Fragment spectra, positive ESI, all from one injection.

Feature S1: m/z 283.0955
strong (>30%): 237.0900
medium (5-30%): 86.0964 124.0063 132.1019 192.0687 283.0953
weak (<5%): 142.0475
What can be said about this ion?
Ion C9H19N2O6S+, likely [M+H]+ of C9H18N2O6S; structure open. Class: Carboxylic acids and derivatives. RT 485 s.
Assigned peaks: 86.0964 C5H12N+ (loss of C4H7NO6S); 124.0063 C2H6NO3S+ (loss of C7H13NO3); 132.1019 C6H14NO2+ (loss of C3H5NO4S); 192.0687 C7H14NO3S+ (loss of C2H5NO3); 237.0900 C8H17N2O4S+ (loss of CH2O2); 283.0953 C9H19N2O6S+ (precursor)
Candidates for C9H18N2O6S [M+H]+, with the chance of each: CC(C)CC(NC(=O)C(N)CS(=O)(=O)O)C(=O)O (in silico): 0.13; 2-[(2-amino-3-sulfopropanoyl)amino]-3-methylpentanoic acid, CCC(C)C(NC(=O)C(N)CS(=O)(=O)O)C(=O)O: 0.09; not listed: 0.78

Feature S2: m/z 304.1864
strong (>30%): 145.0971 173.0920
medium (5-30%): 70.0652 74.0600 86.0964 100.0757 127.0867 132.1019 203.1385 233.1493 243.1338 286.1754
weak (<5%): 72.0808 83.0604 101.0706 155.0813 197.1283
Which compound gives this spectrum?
Ion C13H26N3O5+, likely [M+H]+ of C13H25N3O5; structure open. Class: Polypeptides. RT 488 s.
Assigned peaks: 70.0652 C4H8N+; 74.0600 C3H8NO+; 86.0964 C5H12N+; 100.0757 C5H10NO+; 101.0706 C4H9N2O+; 127.0867 C6H11N2O+ (loss of C7H15NO4); 132.1019 C6H14NO2+ (loss of C7H12N2O3); 145.0971 C6H13N2O2+ (loss of C7H13NO3); 155.0813 C7H11N2O2+ (loss of C6H15NO3); 173.0920 C7H13N2O3+ (loss of C6H13NO2); 203.1385 C9H19N2O3+ (loss of C4H7NO2); 233.1493 C10H21N2O4+ (loss of C3H5NO); 243.1338 C11H19N2O4+ (loss of C2H7NO); 286.1754 C13H24N3O4+ (loss of H2O)
Candidates for C13H25N3O5 [M+H]+, with the chance of each: Ala-Thr-Leu, CC(C)CC(NC(=O)C(NC(=O)C(C)N)C(C)O)C(=O)O: 0.11; Thr-Ala-Leu, CC(C)CC(NC(=O)C(C)NC(=O)C(N)C(C)O)C(=O)O: 0.06; Ala-Thr-Ile, CCC(C)C(NC(=O)C(NC(=O)C(C)N)C(C)O)C(=O)O: 0.04; not listed: 0.79

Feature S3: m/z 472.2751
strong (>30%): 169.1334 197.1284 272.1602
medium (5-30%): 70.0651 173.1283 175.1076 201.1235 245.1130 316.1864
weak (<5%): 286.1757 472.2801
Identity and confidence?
Ion C21H38N5O7+, likely [M+H]+ of C21H37N5O7; structure open. RT 489 s.
Assigned peaks: 70.0651 C4H8N+; 169.1334 C9H17N2O+; 173.1283 C8H17N2O2+; 175.1076 C7H15N2O3+; 197.1284 C10H17N2O2+; 201.1235 C9H17N2O3+; 245.1130 C10H17N2O5+; 272.1602 C12H22N3O4+; 286.1757 C13H24N3O4+ (loss of C8H14N2O3); 316.1864 C14H26N3O5+ (loss of C7H12N2O2); 472.2801 C21H38N5O7+ (precursor)

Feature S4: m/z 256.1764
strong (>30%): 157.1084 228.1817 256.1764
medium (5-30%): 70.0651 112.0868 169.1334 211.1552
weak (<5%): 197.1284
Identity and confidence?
Tentative composition C11H22N5O2+. RT 489 s.
Assigned peaks: 70.0651 C4H8N+ (loss of C7H14N4O2); 112.0868 C5H10N3+ (loss of C6H12N2O2); 157.1084 C6H13N4O+ (loss of C5H9NO); 169.1334 C9H17N2O+ (loss of C2H5N3O); 197.1284 C10H17N2O2+ (loss of CH5N3); 211.1552 C10H19N4O+ (loss of CH3NO); 228.1817 C10H22N5O+ (loss of CO); 256.1764 C11H22N5O2+ (precursor)

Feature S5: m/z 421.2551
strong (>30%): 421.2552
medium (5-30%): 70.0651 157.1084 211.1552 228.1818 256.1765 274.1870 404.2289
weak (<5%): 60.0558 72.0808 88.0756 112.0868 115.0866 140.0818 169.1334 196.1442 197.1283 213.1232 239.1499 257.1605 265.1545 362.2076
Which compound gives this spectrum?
Ion C20H33N6O4+, likely [M+H]+ of C20H32N6O4; structure open. Class: Polypeptides. RT 489 s.
Assigned peaks: 70.0651 C4H8N+; 72.0808 C4H10N+; 88.0756 C4H10NO+; 112.0868 C5H10N3+; 115.0866 C5H11N2O+; 140.0818 C6H10N3O+; 157.1084 C6H13N4O+; 169.1334 C9H17N2O+; 196.1442 C10H18N3O+; 197.1283 C10H17N2O2+; 211.1552 C10H19N4O+; 213.1232 C10H17N2O3+; 228.1818 C10H22N5O+ (loss of C10H11NO3); 239.1499 C11H19N4O2+ (loss of C9H14N2O2); 256.1765 C11H22N5O2+ (loss of C9H11NO2); 257.1605 C11H21N4O3+ (loss of C9H12N2O); 265.1545 C14H21N2O3+ (loss of C6H12N4O); 274.1870 C11H24N5O3+ (loss of C9H9NO); 362.2076 C19H28N3O4+ (loss of CH5N3); 404.2289 C20H30N5O4+ (loss of NH3); 421.2552 C20H33N6O4+ (precursor)
Candidates for C20H32N6O4 [M+H]+, with the chance of each: Arg-Val-Phe, CC(C)C(NC(=O)C(N)CCCN=C(N)N)C(=O)NC(Cc1ccccc1)C(=O)O: 0.49; not listed: 0.51

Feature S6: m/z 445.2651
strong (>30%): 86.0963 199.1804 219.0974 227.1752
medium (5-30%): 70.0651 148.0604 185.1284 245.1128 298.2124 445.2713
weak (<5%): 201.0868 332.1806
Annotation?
Ion C20H37N4O7+, likely [M+H]+ of C20H36N4O7; structure open. RT 489 s.
Assigned peaks: 70.0651 C4H8N+; 86.0963 C5H12N+; 148.0604 C5H10NO4+; 185.1284 C9H17N2O2+; 199.1804 C11H23N2O+; 219.0974 C8H15N2O5+; 227.1752 C12H23N2O2+; 245.1128 C10H17N2O5+; 298.2124 C15H28N3O3+ (loss of C5H9NO4); 332.1806 C14H26N3O6+ (loss of C6H11NO)

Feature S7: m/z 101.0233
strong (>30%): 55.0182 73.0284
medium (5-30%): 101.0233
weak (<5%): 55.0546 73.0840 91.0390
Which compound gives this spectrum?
The ion is C4H5O3+. RT 491 s.
Assigned peaks: 55.0182 C3H3O+ (loss of CH2O2); 73.0284 C3H5O2+ (loss of CO); 101.0233 C4H5O3+ (precursor)

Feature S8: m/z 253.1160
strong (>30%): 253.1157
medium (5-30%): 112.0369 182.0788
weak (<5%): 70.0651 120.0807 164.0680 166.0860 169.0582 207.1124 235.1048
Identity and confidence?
Ion C10H18N2NaO4+, likely [M+Na]+ of C10H18N2O4; structure open. RT 493 s.
Assigned peaks: 112.0369 C3H7NNaO2+ (loss of C7H11NO2); 120.0807 C8H10N+ (loss of C2H8NNaO4); 166.0860 C9H12NO2+ (loss of CH6NNaO2); 169.0582 C5H10N2NaO3+ (loss of C5H8O); 182.0788 C7H13NNaO3+ (loss of C3H5NO); 235.1048 C10H16N2NaO3+ (loss of H2O); 253.1157 C10H18N2NaO4+ (precursor)
Candidates for C10H18N2O4 [M+Na]+, with the chance of each: CCCCC(=O)NCC(=O)NC(C)C(=O)O (in silico): 0.06; CC(C)CC(=O)NCC(=O)NC(C)C(=O)O (in silico): 0.04; not listed: 0.90

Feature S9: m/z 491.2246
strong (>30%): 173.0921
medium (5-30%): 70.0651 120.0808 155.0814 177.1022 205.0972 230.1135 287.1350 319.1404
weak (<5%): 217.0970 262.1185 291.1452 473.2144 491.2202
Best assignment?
Ion C22H31N6O7+, likely [M+H]+ of C22H30N6O7; structure open. RT 494 s.
Assigned peaks: 70.0651 C4H8N+; 120.0808 C8H10N+; 155.0814 C7H11N2O2+; 173.0921 C7H13N2O3+; 177.1022 C10H13N2O+; 205.0972 C11H13N2O2+; 230.1135 C9H16N3O4+; 287.1350 C11H19N4O5+; 291.1452 C14H19N4O3+; 319.1404 C15H19N4O4+ (loss of C7H12N2O3); 473.2144 C22H29N6O6+ (loss of H2O); 491.2202 C22H31N6O7+ (precursor)
Candidates for C22H30N6O7 [M+H]+, with the chance of each: NCC(=O)NC(Cc1ccccc1)C(=O)NCC(=O)NCC(=O)N1CCCC1C(=O)NCC(=O)O (in silico): 0.21; not listed: 0.79

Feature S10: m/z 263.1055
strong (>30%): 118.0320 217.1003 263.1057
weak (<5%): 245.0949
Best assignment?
Ion C10H19N2O4S+, likely [M+H]+ of C10H18N2O4S; structure open. Class: Carboxylic acids and derivatives. RT 495 s.
Assigned peaks: 118.0320 C4H8NOS+ (loss of C6H11NO3); 217.1003 C9H17N2O2S+ (loss of CH2O2); 263.1057 C10H19N2O4S+ (precursor)
Candidates for C10H18N2O4S [M+H]+, with the chance of each: CC(C)C(NC(=O)C1C[S+]([O-])CCN1)C(=O)O (in silico): 0.11; CC(C)C(NC(=O)C(N)C=C[S+](C)[O-])C(=O)O (in silico): 0.04; not listed: 0.85

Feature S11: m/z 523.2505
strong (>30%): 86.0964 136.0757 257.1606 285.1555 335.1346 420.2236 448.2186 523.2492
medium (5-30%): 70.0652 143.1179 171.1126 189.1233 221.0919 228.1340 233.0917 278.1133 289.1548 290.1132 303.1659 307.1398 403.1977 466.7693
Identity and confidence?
Ion C23H35N6O8+, likely [M+H]+ of C23H34N6O8; structure open. RT 496 s.
Assigned peaks: 70.0652 C4H8N+; 86.0964 C5H12N+; 136.0757 C8H10NO+; 143.1179 C7H15N2O+; 171.1126 C8H15N2O2+; 189.1233 C8H17N2O3+; 221.0919 C11H13N2O3+; 228.1340 C10H18N3O3+; 233.0917 C12H13N2O3+; 257.1606 C11H21N4O3+; 278.1133 C13H16N3O4+; 285.1555 C12H21N4O4+; 289.1548 C16H21N2O3+; 290.1132 C14H16N3O4+; 303.1659 C12H23N4O5+; 307.1398 C14H19N4O4+; 335.1346 C15H19N4O5+ (loss of C8H16N2O3); 403.1977 C20H27N4O5+ (loss of C3H8N2O3); 420.2236 C20H30N5O5+ (loss of C3H5NO3); 448.2186 C21H30N5O6+ (loss of C2H5NO2); 523.2492 C23H35N6O8+ (precursor)
Candidates for C23H34N6O8 [M+H]+, with the chance of each: CC(C)CC(NC(=O)CNC(=O)CNC(=O)CNC(=O)C(N)Cc1ccc(O)cc1)C(=O)NCC(=O)O (in silico): 0.11; not listed: 0.89

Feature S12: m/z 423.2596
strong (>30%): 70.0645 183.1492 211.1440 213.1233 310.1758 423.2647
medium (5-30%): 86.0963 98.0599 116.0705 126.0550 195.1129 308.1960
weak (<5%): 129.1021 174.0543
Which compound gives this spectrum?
Ion C21H35N4O5+, likely [M+H]+ of C21H34N4O5; structure open. RT 497 s.
Assigned peaks: 70.0645 C4H8N+; 86.0963 C5H12N+; 98.0599 C5H8NO+; 116.0705 C5H10NO2+; 126.0550 C6H8NO2+; 129.1021 C6H13N2O+; 183.1492 C10H19N2O+; 195.1129 C10H15N2O2+; 211.1440 C11H19N2O2+; 213.1233 C10H17N2O3+; 308.1960 C16H26N3O3+ (loss of C5H9NO2); 310.1758 C15H24N3O4+ (loss of C6H11NO); 423.2647 C21H35N4O5+ (precursor)
Candidates for C21H34N4O5 [M+H]+, with the chance of each: CC(C)CC(N)C(=O)N1CCCC1C(=O)N1CCCC1C(=O)N1CCCC1C(=O)O (in silico): 0.12; CCC(C)C(N)C(=O)N1CCCC1C(=O)N1CCCC1C(=O)N1CCCC1C(=O)O (in silico): 0.09; not listed: 0.79

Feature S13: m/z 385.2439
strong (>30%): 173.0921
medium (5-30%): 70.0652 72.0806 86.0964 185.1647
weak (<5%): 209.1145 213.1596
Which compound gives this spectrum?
Ion C18H33N4O5+, likely [M+H]+ of C18H32N4O5; structure open. RT 498 s.
Assigned peaks: 70.0652 C4H8N+; 72.0806 C4H10N+; 86.0964 C5H12N+; 173.0921 C7H13N2O3+; 185.1647 C10H21N2O+; 213.1596 C11H21N2O2+ (loss of C7H12N2O3)
Candidates for C18H32N4O5 [M+H]+, with the chance of each: CC(C)CC(NC(=O)C(N)C(C)C)C(=O)N1CCCC1C(=O)NCC(=O)O: 0.11; CCC(C)C(NC(=O)C(N)C(C)C)C(=O)N1CCCC1C(=O)NCC(=O)O (in silico): 0.04; not listed: 0.85

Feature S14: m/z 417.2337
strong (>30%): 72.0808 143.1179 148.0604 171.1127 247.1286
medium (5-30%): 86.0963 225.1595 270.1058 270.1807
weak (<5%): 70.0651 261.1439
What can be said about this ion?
Ion C18H33N4O7+, likely [M+H]+ of C18H32N4O7; structure open. RT 498 s.
Assigned peaks: 72.0808 C4H10N+; 86.0963 C5H12N+; 143.1179 C7H15N2O+; 148.0604 C5H10NO4+; 171.1127 C8H15N2O2+; 225.1595 C12H21N2O2+ (loss of C6H12N2O5); 247.1286 C10H19N2O5+ (loss of C8H14N2O2); 261.1439 C11H21N2O5+ (loss of C7H12N2O2); 270.1807 C13H24N3O3+ (loss of C5H9NO4)
Candidates for C18H32N4O7 [M+H]+, with the chance of each: CC(C)CC(NC(=O)CN)C(=O)NC(C(=O)NC(CCC(=O)O)C(=O)O)C(C)C (in silico): 0.10; CCC(C)C(NC(=O)CN)C(=O)NC(C(=O)NC(CCC(=O)O)C(=O)O)C(C)C (in silico): 0.03; not listed: 0.87

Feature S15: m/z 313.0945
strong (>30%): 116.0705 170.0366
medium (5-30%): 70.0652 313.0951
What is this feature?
Ion C14H18ClN2O4+, likely [M+H]+ of C14H17ClN2O4; structure open. Class: Carboxylic acids and derivatives. RT 499 s.
Assigned peaks: 70.0652 C4H8N+; 116.0705 C5H10NO2+ (loss of C9H8ClNO2); 170.0366 C8H9ClNO+ (loss of C6H9NO3); 313.0951 C14H18ClN2O4+ (precursor)
Candidates for C14H17ClN2O4 [M+H]+, with the chance of each: NC(Cc1ccc(O)c(Cl)c1)C(=O)N1CCCC1C(=O)O (in silico): 0.23; not listed: 0.77

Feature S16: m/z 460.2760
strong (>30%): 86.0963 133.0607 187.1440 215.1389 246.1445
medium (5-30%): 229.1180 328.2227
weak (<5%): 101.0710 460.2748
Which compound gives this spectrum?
Ion C20H38N5O7+, likely [M+H]+ of C20H37N5O7; structure open. RT 500 s.
Assigned peaks: 86.0963 C5H12N+; 133.0607 C4H9N2O3+; 187.1440 C9H19N2O2+; 215.1389 C10H19N2O3+; 229.1180 C10H17N2O4+; 246.1445 C10H20N3O4+; 328.2227 C16H30N3O4+ (loss of C4H8N2O3); 460.2748 C20H38N5O7+ (precursor)

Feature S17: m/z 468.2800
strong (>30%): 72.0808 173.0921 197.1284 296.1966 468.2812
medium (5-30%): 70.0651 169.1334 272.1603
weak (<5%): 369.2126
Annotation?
Ion C22H38N5O6+, likely [M+H]+ of C22H37N5O6; structure open. RT 501 s.
Assigned peaks: 70.0651 C4H8N+; 72.0808 C4H10N+; 169.1334 C9H17N2O+; 173.0921 C7H13N2O3+; 197.1284 C10H17N2O2+; 272.1603 C12H22N3O4+ (loss of C10H16N2O2); 296.1966 C15H26N3O3+ (loss of C7H12N2O3); 369.2126 C17H29N4O5+ (loss of C5H9NO); 468.2812 C22H38N5O6+ (precursor)
Candidates for C22H37N5O6 [M+H]+, with the chance of each: CC(C)C(N)C(=O)N1CCCC1C(=O)NC(C(=O)N1CCCC1C(=O)NCC(=O)O)C(C)C (in silico): 0.20; not listed: 0.80

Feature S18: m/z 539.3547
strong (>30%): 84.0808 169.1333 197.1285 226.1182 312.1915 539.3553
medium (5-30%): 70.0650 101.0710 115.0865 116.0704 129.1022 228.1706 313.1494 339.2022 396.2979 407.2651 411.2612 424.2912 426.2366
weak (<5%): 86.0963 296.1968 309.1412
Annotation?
Ion C26H47N6O6+, likely [M+H]+ of C26H46N6O6; structure open. RT 502 s.
Assigned peaks: 70.0650 C4H8N+; 84.0808 C5H10N+; 86.0963 C5H12N+; 101.0710 C4H9N2O+; 115.0865 C5H11N2O+; 116.0704 C5H10NO2+; 129.1022 C6H13N2O+; 169.1333 C9H17N2O+; 197.1285 C10H17N2O2+; 226.1182 C10H16N3O3+; 228.1706 C11H22N3O2+; 296.1968 C15H26N3O3+; 312.1915 C15H26N3O4+; 339.2022 C16H27N4O4+; 407.2651 C21H35N4O4+ (loss of C5H12N2O2); 424.2912 C21H38N5O4+ (loss of C5H9NO2); 539.3553 C26H47N6O6+ (precursor)

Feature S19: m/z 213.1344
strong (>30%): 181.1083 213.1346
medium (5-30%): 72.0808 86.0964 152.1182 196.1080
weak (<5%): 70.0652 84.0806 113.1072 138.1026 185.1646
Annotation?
Ion C9H17N4O2+, likely [M+H]+ of C9H16N4O2; structure open. RT 503 s.
Assigned peaks: 70.0652 C4H8N+ (loss of C5H9N3O2); 72.0808 C4H10N+ (loss of C5H7N3O2); 84.0806 C5H10N+ (loss of C4H7N3O2); 86.0964 C5H12N+ (loss of C4H5N3O2); 113.1072 C6H13N2+ (loss of C3H4N2O2); 138.1026 C7H12N3+ (loss of C2H5NO2); 152.1182 C8H14N3+ (loss of CH3NO2); 181.1083 C8H13N4O+ (loss of CH4O); 196.1080 C9H14N3O2+ (loss of NH3); 213.1346 C9H17N4O2+ (precursor)

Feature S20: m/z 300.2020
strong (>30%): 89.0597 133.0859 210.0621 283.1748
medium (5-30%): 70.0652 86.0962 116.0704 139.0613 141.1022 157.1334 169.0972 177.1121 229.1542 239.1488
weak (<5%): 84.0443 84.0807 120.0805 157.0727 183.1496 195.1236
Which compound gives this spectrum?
The ion is C12H30NO7+. RT 504 s.
Assigned peaks: 89.0597 C4H9O2+; 133.0859 C6H13O3+ (loss of C6H17NO4); 195.1236 C8H19O5+ (loss of C4H11NO2); 239.1488 C10H23O6+ (loss of C2H7NO); 283.1748 C12H27O7+ (loss of NH3)

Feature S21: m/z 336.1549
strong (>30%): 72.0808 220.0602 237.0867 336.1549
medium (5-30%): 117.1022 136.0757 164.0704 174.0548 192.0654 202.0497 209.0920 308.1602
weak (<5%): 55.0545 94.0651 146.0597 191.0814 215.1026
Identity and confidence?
Ion C16H22N3O5+, likely [M+H]+ of C16H21N3O5; structure open. RT 504 s.
Assigned peaks: 72.0808 C4H10N+; 117.1022 C5H13N2O+; 136.0757 C8H10NO+; 146.0597 C9H8NO+ (loss of C7H14N2O4); 164.0704 C9H10NO2+ (loss of C7H12N2O3); 174.0548 C10H8NO2+ (loss of C6H14N2O3); 191.0814 C10H11N2O2+ (loss of C6H11NO3); 192.0654 C10H10NO3+ (loss of C6H12N2O2); 202.0497 C11H8NO3+ (loss of C5H14N2O2); 209.0920 C10H13N2O3+ (loss of C6H9NO2); 220.0602 C11H10NO4+ (loss of C5H12N2O); 237.0867 C11H13N2O4+ (loss of C5H9NO); 308.1602 C15H22N3O4+ (loss of CO); 336.1549 C16H22N3O5+ (precursor)
Candidates for C16H21N3O5 [M+H]+, with the chance of each: CC(C)C(N)C(=O)NC(CC(=O)c1ccccc1NC=O)C(=O)O (in silico): 0.20; not listed: 0.80

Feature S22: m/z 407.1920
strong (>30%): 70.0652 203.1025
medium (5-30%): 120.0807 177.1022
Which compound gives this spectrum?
Ion C19H27N4O6+, likely [M+H]+ of C19H26N4O6; structure open. RT 505 s.
Assigned peaks: 70.0652 C4H8N+; 120.0807 C8H10N+; 177.1022 C10H13N2O+; 203.1025 C8H15N2O4+
Candidates for C19H26N4O6 [M+H]+, with the chance of each: NCC(=O)NC(Cc1ccccc1)C(=O)N1CCCC1C(=O)NC(CO)C(=O)O (in silico): 0.22; not listed: 0.78

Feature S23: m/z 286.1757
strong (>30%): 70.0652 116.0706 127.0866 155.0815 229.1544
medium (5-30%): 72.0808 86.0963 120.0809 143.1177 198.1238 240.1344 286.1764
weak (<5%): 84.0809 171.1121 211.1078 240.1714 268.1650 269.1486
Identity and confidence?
Ion C13H24N3O4+, likely [M+H]+ of C13H23N3O4; structure open. RT 506 s.
Assigned peaks: 70.0652 C4H8N+; 72.0808 C4H10N+; 84.0809 C5H10N+; 86.0963 C5H12N+; 116.0706 C5H10NO2+ (loss of C8H14N2O2); 120.0809 C8H10N+ (loss of C5H14N2O4); 127.0866 C6H11N2O+ (loss of C7H13NO3); 143.1177 C7H15N2O+ (loss of C6H9NO3); 155.0815 C7H11N2O2+ (loss of C6H13NO2); 198.1238 C9H16N3O2+ (loss of C4H8O2); 229.1544 C11H21N2O3+ (loss of C2H3NO); 240.1344 C11H18N3O3+ (loss of C2H6O); 269.1486 C13H21N2O4+ (loss of NH3); 286.1764 C13H24N3O4+ (precursor)

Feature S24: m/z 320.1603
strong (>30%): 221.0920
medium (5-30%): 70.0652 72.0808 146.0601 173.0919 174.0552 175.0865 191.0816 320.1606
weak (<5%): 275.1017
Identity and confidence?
Ion C16H22N3O4+, likely [M+H]+ of C16H21N3O4; structure open. Class: Carboxylic acids and derivatives. RT 507 s.
Assigned peaks: 70.0652 C4H8N+; 72.0808 C4H10N+; 146.0601 C9H8NO+ (loss of C7H14N2O3); 173.0919 C7H13N2O3+ (loss of C9H9NO); 174.0552 C10H8NO2+ (loss of C6H14N2O2); 175.0865 C10H11N2O+ (loss of C6H11NO3); 191.0816 C10H11N2O2+ (loss of C6H11NO2); 221.0920 C11H13N2O3+ (loss of C5H9NO); 320.1606 C16H22N3O4+ (precursor)
Candidates for C16H21N3O4 [M+H]+, with the chance of each: CC(C)C(N)C(=O)NC(CC1C(=O)Nc2ccccc21)C(=O)O (in silico): 0.11; not listed: 0.89

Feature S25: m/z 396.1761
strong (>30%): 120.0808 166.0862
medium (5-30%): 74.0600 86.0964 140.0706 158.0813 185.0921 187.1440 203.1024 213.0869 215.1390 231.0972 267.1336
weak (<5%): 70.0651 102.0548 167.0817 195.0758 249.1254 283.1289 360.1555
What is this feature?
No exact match. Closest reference: Glu-Val-Phe, CC(C)C(N=C(O)C(N)CCC(=O)O)C(O)=NC(Cc1ccccc1)C(=O)O ([M+H]+ 394.1973), shifted by +1.9793 (+O -CH2). 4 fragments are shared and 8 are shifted. Likely C18H25N3O7, observed as [M+H]+. The formula is firmer than the structure. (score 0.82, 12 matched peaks). RT 508 s.
Assigned peaks: 74.0600 C3H8NO+; 102.0548 C4H8NO2+; 120.0808 C8H10N+; 140.0706 C7H10NO2+; 158.0813 C7H12NO3+; 166.0862 C9H12NO2+; 185.0921 C8H13N2O3+; 203.1024 C8H15N2O4+ (loss of C10H11NO3); 213.0869 C9H13N2O4+ (loss of C9H13NO3); 231.0972 C9H15N2O5+ (loss of C9H11NO2); 267.1336 C13H19N2O4+ (loss of C5H7NO3)

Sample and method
Species: Homo sapiens
Sample metadata: method: LC-MS/MS positive, data-dependent MS2 setting IE0; material: vaginal fluid
Dataset: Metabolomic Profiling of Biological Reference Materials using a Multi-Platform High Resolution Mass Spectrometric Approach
Tags: Metabolomics, Biofluid
